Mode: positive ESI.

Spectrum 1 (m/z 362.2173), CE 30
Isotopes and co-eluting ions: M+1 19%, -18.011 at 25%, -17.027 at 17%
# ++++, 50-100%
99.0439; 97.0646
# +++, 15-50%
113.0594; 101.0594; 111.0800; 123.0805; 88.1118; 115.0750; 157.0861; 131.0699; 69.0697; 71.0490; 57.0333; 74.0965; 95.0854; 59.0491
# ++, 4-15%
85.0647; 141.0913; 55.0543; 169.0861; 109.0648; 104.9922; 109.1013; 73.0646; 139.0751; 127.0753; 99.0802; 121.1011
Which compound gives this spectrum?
Ion formula C17H32NO7+; adduct and structure open. Estimated probability 0.97. tR 7.9 min.
Peak assignments: 55.0543 C4H7+ | 57.0333 C3H5O+ | 59.0491 C3H7O+ | 69.0697 C5H9+ | 71.0490 C4H7O+ | 73.0646 C4H9O+ | 85.0647 C5H9O+ | 95.0854 C7H11+ | 97.0646 C6H9O+ | 99.0439 C5H7O2+ | 99.0802 C6H11O+ | 101.0594 C5H9O2+ | 109.0648 C7H9O+ | 109.1013 C8H13+ | 111.0800 C7H11O+ | 113.0594 C6H9O2+ | 115.0750 C6H11O2+ | 121.1011 C9H13+ | 123.0805 C8H11O+ | 127.0753 C7H11O2+ | 131.0699 C6H11O3+ | 139.0751 C8H11O2+ | 141.0913 C8H13O2+ | 157.0861 C8H13O3+ | 169.0861 C9H13O3+

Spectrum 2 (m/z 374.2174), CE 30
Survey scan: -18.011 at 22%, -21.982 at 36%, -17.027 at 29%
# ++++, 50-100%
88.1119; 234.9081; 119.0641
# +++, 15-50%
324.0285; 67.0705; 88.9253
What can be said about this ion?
Unknown. tR 7.9 min.

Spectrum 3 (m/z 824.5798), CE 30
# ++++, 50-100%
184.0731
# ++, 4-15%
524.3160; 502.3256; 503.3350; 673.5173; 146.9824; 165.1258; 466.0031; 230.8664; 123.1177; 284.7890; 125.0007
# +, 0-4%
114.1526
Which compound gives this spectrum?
Lipid PC 38:5;O (C46H82NO9P, [M+H]+); chains and positions are not fixed. Estimated probability 1.00. tR 7.9 min.
Peak assignments: 184.0731 C5H15NO4P+

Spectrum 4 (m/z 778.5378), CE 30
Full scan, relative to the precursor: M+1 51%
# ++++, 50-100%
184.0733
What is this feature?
C44H77NO8P+; most likely C44H76NO8P as [M+H]+. No structure assigned. Class: Glycerophospholipids. Estimated probability 0.97. tR 8.0 min.
Peak assignments: 184.0733 C5H15NO4P+

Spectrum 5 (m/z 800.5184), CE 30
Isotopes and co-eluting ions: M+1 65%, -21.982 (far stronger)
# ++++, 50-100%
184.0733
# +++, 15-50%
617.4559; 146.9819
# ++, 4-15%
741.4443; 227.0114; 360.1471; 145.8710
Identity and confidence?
Ion formula C44H76NNaO8P+; adduct and structure open. Estimated probability 0.98. tR 8.0 min.
Peak assignments: 146.9819 C2H5NaO4P+ | 617.4559 C41H61O4+ | 741.4443 C41H67NaO8P+ (C3H9N lost)

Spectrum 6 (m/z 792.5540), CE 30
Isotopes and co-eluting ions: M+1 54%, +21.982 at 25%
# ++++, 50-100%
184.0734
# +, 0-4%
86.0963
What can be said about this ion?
Best ion formula, uncertain: C45H79NO8P+. tR 8.0 min.
Peak assignments: 184.0734 C5H15NO4P+

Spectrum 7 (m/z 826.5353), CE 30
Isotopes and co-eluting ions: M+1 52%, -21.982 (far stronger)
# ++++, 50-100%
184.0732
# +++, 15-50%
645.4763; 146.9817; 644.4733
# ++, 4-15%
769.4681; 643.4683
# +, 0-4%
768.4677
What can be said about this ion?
Ion formula C46H78NNaO8P+; adduct and structure open. Class: Glycerophospholipids. Estimated probability 0.95. tR 8.0 min.
Peak assignments: 146.9817 C2H5NaO4P+

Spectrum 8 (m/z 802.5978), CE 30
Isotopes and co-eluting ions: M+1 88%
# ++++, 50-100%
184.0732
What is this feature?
Lipid PC 36:2;O (C44H84NO9P, [M+H]+); chains and positions are not fixed. Estimated probability 0.93. tR 8.0 min.
Peak assignments: 184.0732 C5H15NO4P+

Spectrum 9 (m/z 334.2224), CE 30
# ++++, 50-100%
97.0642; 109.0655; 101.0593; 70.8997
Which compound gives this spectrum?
Ion formula C16H32NO6+; adduct and structure open. Estimated probability 0.92. tR 8.0 min.
Peak assignments: 97.0642 C6H9O+ | 101.0593 C5H9O2+ | 109.0655 C7H9O+

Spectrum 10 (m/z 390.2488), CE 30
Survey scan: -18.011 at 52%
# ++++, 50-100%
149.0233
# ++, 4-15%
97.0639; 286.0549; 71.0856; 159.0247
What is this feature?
No confident match or formula. tR 8.0 min.

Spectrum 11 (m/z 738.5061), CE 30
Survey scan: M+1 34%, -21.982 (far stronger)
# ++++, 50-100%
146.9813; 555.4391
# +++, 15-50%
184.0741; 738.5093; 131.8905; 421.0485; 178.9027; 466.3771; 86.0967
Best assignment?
Best ion formula, uncertain: C39H74NNaO8P+. tR 8.0 min.
Peak assignments: 86.0967 C5H12N+ | 146.9813 C2H5NaO4P+ | 738.5093 C39H74NNaO8P+ (precursor)

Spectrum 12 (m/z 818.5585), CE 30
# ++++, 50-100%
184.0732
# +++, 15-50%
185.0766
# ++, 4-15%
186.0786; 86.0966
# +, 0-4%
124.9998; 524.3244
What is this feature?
No confident match or formula. tR 8.0 min.

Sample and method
Sample origin: Caenorhabditis elegans
MS platform: Thermo Orbitrap ID-X Tribrid
Study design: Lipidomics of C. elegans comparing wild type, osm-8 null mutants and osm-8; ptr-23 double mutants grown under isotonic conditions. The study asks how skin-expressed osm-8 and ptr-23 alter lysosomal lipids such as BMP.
Sample: time: day 1 adult; method: positive mode lipidomics, C18; genotype: osm-8(dr170) ptr-23(dr180) double mutant; material: whole worms (day 1 adults); medium: NGM plates with OP50, 51 mM NaCl
Data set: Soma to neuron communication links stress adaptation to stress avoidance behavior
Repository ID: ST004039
